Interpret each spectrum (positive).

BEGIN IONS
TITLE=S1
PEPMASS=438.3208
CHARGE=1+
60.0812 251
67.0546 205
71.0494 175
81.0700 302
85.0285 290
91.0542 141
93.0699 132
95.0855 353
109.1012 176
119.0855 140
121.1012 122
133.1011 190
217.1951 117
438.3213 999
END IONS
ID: Fragments are those of a acylcarnitine. Mass fits CAR 18:3;O, C25H43NO5, as [M+H]+. It comes off at 5.8 min.
Peak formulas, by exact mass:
  60.0812 C3H10N+
  67.0546 C5H7+
  71.0494 C4H7O+
  81.0700 C6H9+
  85.0285 C4H5O2+
  91.0542 C7H7+
  93.0699 C7H9+
  95.0855 C7H11+
  109.1012 C8H13+
  119.0855 C9H11+
  121.1012 C9H13+
  133.1011 C10H13+
  217.1951 C16H25+
  438.3213 C25H44NO5+ (precursor)

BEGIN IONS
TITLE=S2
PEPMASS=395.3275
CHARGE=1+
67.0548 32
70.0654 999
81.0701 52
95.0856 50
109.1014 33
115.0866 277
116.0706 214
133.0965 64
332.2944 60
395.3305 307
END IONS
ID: Likely formula C23H42N2O3 ([M+H]+, ion C23H43N2O3+). It comes off at 5.9 min.
Peak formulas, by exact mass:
  70.0654 C4H8N+
  81.0701 C6H9+
  95.0856 C7H11+
  115.0866 C5H11N2O+
  116.0706 C5H10NO2+
  133.0965 C5H13N2O2+
  332.2944 C22H38NO+ (loss of CH5NO2)
  395.3305 C23H43N2O3+ (precursor)

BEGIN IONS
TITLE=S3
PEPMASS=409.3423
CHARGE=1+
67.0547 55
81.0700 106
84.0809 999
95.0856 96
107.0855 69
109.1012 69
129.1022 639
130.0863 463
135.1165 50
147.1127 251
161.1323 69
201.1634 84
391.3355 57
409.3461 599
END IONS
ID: C24H44N2O3, seen as [M+H]+: FA 18:2 amide of lysine. It comes off at 5.9 min.
Peak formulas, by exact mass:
  81.0700 C6H9+
  84.0809 C5H10N+
  95.0856 C7H11+
  107.0855 C8H11+
  109.1012 C8H13+
  129.1022 C6H13N2O+
  130.0863 C6H12NO2+
  135.1165 C10H15+
  147.1127 C6H15N2O2+
  161.1323 C12H17+
  201.1634 C15H21+
  409.3461 C24H45N2O3+ (precursor)

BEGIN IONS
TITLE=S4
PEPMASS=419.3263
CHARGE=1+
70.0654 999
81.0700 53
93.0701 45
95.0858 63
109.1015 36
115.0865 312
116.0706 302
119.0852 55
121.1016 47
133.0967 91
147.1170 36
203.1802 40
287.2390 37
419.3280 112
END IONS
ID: Likely formula C25H42N2O3 ([M+H]+, ion C25H43N2O3+). It comes off at 6.0 min.
Peak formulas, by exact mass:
  70.0654 C4H8N+
  81.0700 C6H9+
  93.0701 C7H9+
  95.0858 C7H11+
  115.0865 C5H11N2O+
  116.0706 C5H10NO2+
  119.0852 C9H11+
  121.1016 C9H13+
  133.0967 C5H13N2O2+
  419.3280 C25H43N2O3+ (precursor)

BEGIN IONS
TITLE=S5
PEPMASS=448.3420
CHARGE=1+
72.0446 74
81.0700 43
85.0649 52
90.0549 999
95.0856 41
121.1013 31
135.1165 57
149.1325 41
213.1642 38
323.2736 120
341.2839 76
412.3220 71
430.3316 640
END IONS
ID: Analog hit: Lithocholyl 1-Aminopropan-2-ol | CC(O)CNC(=O)CCC(C)C1CCC2C3CCC4CC(O)CCC4(C)C3CCC12C | [M+H]+ | delta +13.9793 | +O -H2. That gives C27H45NO4 ([M+H]+). Likely change: CH2 oxidized to a carbonyl. The scaffold is a hypothesis. It comes off at 6.0 min.
Peak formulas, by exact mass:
  72.0446 C3H6NO+
  81.0700 C6H9+
  85.0649 C5H9O+
  90.0549 C3H8NO2+
  95.0856 C7H11+
  121.1013 C9H13+
  135.1165 C10H15+
  149.1325 C11H17+
  213.1642 C16H21+
  323.2736 C24H35+ (loss of C3H11NO4)
  341.2839 C24H37O+ (loss of C3H9NO3)
  412.3220 C27H42NO2+ (loss of 2 H2O)
  430.3316 C27H44NO3+ (loss of H2O)

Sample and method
Source given for the study: environmental samples
Mass spectrometer: Q Exactive
Method: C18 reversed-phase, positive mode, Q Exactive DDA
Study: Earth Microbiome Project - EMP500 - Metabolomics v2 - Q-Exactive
